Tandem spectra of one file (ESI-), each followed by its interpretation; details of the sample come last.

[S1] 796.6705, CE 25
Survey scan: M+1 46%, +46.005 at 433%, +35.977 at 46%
85.0286[6.4%]  89.0236[77.9%]  101.0237[66.4%]  113.0237[35.3%]  119.0344[45.4%](C4H7O4-)  131.0346[6.4%](C5H7O4-)  143.0348[9.6%](C6H7O4-)  161.0456[7.5%](C6H9O5-)  179.0560[15.8%](C6H11O6-)  263.2393[6.9%](C18H31O-)  281.2498[8.1%](C18H33O2-)  352.3608[6.5%]  353.3441[11.5%](C23H45O2-)  378.3762[16.0%](C25H48NO-)  394.3696[4.6%](C25H48NO2-)  604.6038[4.3%]  634.6172[100.0%](C41H80NO3-)  796.6678[42.2%](precursor)
Call: Lipid HexCer 41:1;O2 (C47H91NO8, [M-H]-); chains and positions are not fixed. Confidence 0.98. Observed at 817 s.

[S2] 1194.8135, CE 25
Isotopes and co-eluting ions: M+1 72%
89.0236[76.8%]  101.0236[54.5%]  143.0344[43.2%]  151.8914[29.3%]  161.0462[66.1%](C6H9O5-)  179.0558[100.0%](C6H11O6-)  194.0629[29.7%]  221.0663[47.0%](C8H13O7-)  263.0775[29.3%](C10H15O8-)  403.0700[32.5%](C22H13NO7-•)  1148.8086[75.4%](C61H114NO18- loss of CH2O2)  1178.3861[31.4%]
Call: The ion is C62H116NO20-. Likely class: Sphingolipids. Confidence 0.97. Observed at 825 s.

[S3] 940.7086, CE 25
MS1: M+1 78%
168.0439[4.0%](C4H11NO4P-)  281.2148[6.0%]  281.2492[100.0%](C18H33O2-)  281.2823[7.0%]  303.2351[5.0%]  304.2374[4.2%]  363.3278[4.5%](C24H43O2-)  391.3590[37.0%](C26H47O2-)  880.6868[38.8%]
Call: Likely formula C52H98NO8P ([M+HCOO]-, ion C53H99NO10P-). Likely class: Glycerophospholipids. Confidence 0.91. Observed at 832 s.

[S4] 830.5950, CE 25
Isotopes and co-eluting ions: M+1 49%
78.0260[7.2%]  127.9680[6.3%]  198.8534[6.9%]  255.2340[9.6%](C16H31O2-)  256.2394[7.8%]  281.2495[100.0%](C18H33O2-)  282.2537[17.6%]  328.3795[6.8%]  343.8542[7.2%]  444.0475[7.0%]  550.5439[7.8%]  770.5765[27.1%]  781.5375[6.6%]  821.6293[7.3%]
Call: Level 3: PC 18:1_18:1 | C44H84NO8P | [M+HCOO]-. Observed at 828 s.

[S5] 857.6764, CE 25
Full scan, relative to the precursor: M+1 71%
78.9581[7.2%]  168.0430[18.9%](C4H11NO4P-)  175.0583[4.5%]  281.2523[5.4%]  282.2545[10.5%]  301.9482[8.1%]  337.0413[4.3%]  512.2946[4.7%]  561.4853[4.4%]  645.8000[4.5%]  649.6317[4.5%](C46H81O-)  797.6572[100.0%](C46H90N2O6P- loss of C2H4O2)  811.6799[5.8%]
Call: sphingomyelin; SM 42:2;O2; C47H93N2O6P; [M+HCOO]-. Observed at 827 s.

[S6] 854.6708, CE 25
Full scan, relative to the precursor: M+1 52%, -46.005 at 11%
255.2339[21.4%](C16H31O2-)  281.2496[100.0%](C18H33O2-)  309.2822[4.1%]  365.3433[41.3%](C24H45O2-)  391.3600[14.3%](C26H47O2-)  854.6693[24.5%](precursor)
Call: The ion is C49H93NO8P-. Likely class: Glycerophospholipids. Confidence 0.99. Observed at 821 s.

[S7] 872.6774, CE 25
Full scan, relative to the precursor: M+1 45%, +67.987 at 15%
112.9850[9.7%]  168.0437[5.6%](C4H11NO4P-)  281.2500[19.0%](C18H33O2-)  307.2648[11.5%](C20H35O2-)  335.2968[100.0%](C22H39O2-)  337.3125[9.8%](C22H41O2-)  363.3281[22.1%](C24H43O2-)  494.3630[10.0%](C25H53NO6P-)  812.6619[84.2%]
Call: The ion is C49H95NO9P-. Likely class: Glycerophospholipids. Confidence 0.99. Observed at 818 s.

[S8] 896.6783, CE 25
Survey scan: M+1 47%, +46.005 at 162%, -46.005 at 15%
95.0645[8.2%]  99.0077[9.3%]  303.2338[100.0%](C20H31O2-)  305.2499[10.9%](C20H33O2-)  550.4275[9.4%](C29H61NO6P-)  691.5438[8.6%](C42H76O5P-)  836.6564[35.5%](C49H91NO7P- loss of C2H4O2)
Call: The ion is C51H95NO9P-. Likely class: Glycerophospholipids. Confidence 0.98. Observed at 822 s.

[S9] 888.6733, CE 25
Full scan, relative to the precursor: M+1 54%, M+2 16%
168.0428[9.0%](C4H11NO4P-)  253.2181[54.2%](C16H29O2-)  255.2337[26.0%](C16H31O2-)  281.2496[100.0%](C18H33O2-)  283.2649[6.1%](C18H35O2-)  337.3122[20.9%](C22H41O2-)  339.3281[32.2%](C22H43O2-)  365.3442[26.4%](C24H45O2-)  367.3590[16.8%](C24H47O2-)  564.4039[5.1%](C29H59NO7P-)  828.6526[73.5%](C47H91NO8P- loss of C2H4O2)
Call: phosphatidylcholine; PC 40:1; C48H94NO8P; [M+HCOO]-. Observed at 831 s.

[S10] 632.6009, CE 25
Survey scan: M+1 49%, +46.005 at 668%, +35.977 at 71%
235.2075[20.5%](C16H27O-)  261.2231[18.2%](C18H29O-)  264.2346[2.6%](C17H30NO-)  267.2338[6.6%](C17H31O2-)  335.3343[13.3%]  352.3600[12.1%](C23H46NO-)  353.3462[10.9%]  376.3614[3.2%]  378.3753[60.1%](C25H48NO-)  390.3718[3.1%]  394.3704[10.5%](C25H48NO2-)  584.5797[5.0%](C40H74NO- loss of CH4O2)  600.5735[9.0%](C40H74NO2- loss of CH4O)  602.5925[17.1%]  632.6013[100.0%](precursor)
Call: The ion is C41H78NO3-. Likely class: Fatty Acyls. Confidence 1.00. Observed at 823 s.

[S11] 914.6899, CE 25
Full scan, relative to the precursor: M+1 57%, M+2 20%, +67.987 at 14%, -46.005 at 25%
112.9848[4.1%]  255.2338[22.6%](C16H31O2-)  281.2495[100.0%](C18H33O2-)  309.2807[4.8%](C20H37O2-)  365.3438[38.3%](C24H45O2-)  391.3598[16.7%](C26H47O2-)  854.6683[45.2%](C49H93NO8P- loss of C2H4O2)
Call: [M+HCOO]- of PC 42:2, C50H96NO8P (rule-based lipid annotation). Observed at 821 s.

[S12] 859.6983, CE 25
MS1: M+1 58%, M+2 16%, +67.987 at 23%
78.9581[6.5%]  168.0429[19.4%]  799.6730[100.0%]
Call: Unassigned. Observed at 818 s.

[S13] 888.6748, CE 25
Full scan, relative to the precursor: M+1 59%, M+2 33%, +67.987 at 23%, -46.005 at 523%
112.9850[6.2%]  227.2017[5.8%](C14H27O2-)  255.2336[100.0%](C16H31O2-)  337.3134[4.9%]  365.3437[51.0%](C24H45O2-)  828.6519[43.3%](C47H91NO8P- loss of C2H4O2)
Call: [M+HCOO]- of PC 16:0_24:1, C48H94NO8P (rule-based lipid annotation). Observed at 817 s.

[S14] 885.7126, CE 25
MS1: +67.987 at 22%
78.9583[7.4%]  168.0429[22.3%](C4H11NO4P-)  825.6891[100.0%](C48H94N2O6P- loss of C2H4O2)
Call: SM 44:2;O2, C49H97N2O6P, [M+HCOO]-; sphingomyelin by its class-specific fragments. Observed at 820 s.

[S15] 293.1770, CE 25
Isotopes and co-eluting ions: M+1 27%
220.1479[18.2%](C14H20O2-•)  221.1552[81.3%](C14H21O2- loss of C3H4O2)  236.1062[100.0%](C13H16O4-•)  293.1781[23.2%](precursor)
Call: Likely formula C17H26O4 ([M-H]-, ion C17H25O4-). Confidence 0.99. Observed at 826 s.
Ranked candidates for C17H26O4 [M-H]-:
  0.18 CC(C)(C)C1=CC(O)(CCC(=O)O)C=C(C(C)(C)C)C1=O
  0.04 CCOC(=O)C1=CC(O)(C(C)(C)C)C(=O)C(C(C)(C)C)=C1
  0.04 (3,5-ditert-butyl-4-hydroxyphenyl) 3-hydroxypropanoate, CC(C)(C)c1cc(OC(=O)CCO)cc(C(C)(C)C)c1O
  0.74 other

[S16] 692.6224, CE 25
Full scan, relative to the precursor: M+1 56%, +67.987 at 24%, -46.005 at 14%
149.8473[12.2%]  471.8557[13.5%]  642.2639[11.8%]  646.6178[100.0%](C42H80NO3- loss of CH2O2)
Call: The ion is C43H82NO5-. Likely class: Sphingolipids. Confidence 0.96. Observed at 825 s.

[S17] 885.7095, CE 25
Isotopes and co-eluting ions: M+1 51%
78.9582[5.8%]  168.0429[22.5%](C4H11NO4P-)  825.6887[100.0%](C48H94N2O6P- loss of C2H4O2)
Call: Lipid: SM 44:2;O2 (C49H97N2O6P, [M+HCOO]-). Observed at 834 s.

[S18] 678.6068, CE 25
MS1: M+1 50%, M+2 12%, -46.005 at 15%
235.2070[6.5%](C16H27O-)  261.2235[8.8%](C18H29O-)  352.3610[5.6%]  353.3449[4.6%]  378.3763[20.8%](C25H48NO-)  602.5927[7.2%]  632.6016[100.0%](C41H78NO3- loss of CH2O2)
Call: The ion is C42H80NO5-. Confidence 1.00. Observed at 823 s.

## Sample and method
Source: Homo sapiens
Acquired on: ABI Sciex 6600 TripleTOF
Run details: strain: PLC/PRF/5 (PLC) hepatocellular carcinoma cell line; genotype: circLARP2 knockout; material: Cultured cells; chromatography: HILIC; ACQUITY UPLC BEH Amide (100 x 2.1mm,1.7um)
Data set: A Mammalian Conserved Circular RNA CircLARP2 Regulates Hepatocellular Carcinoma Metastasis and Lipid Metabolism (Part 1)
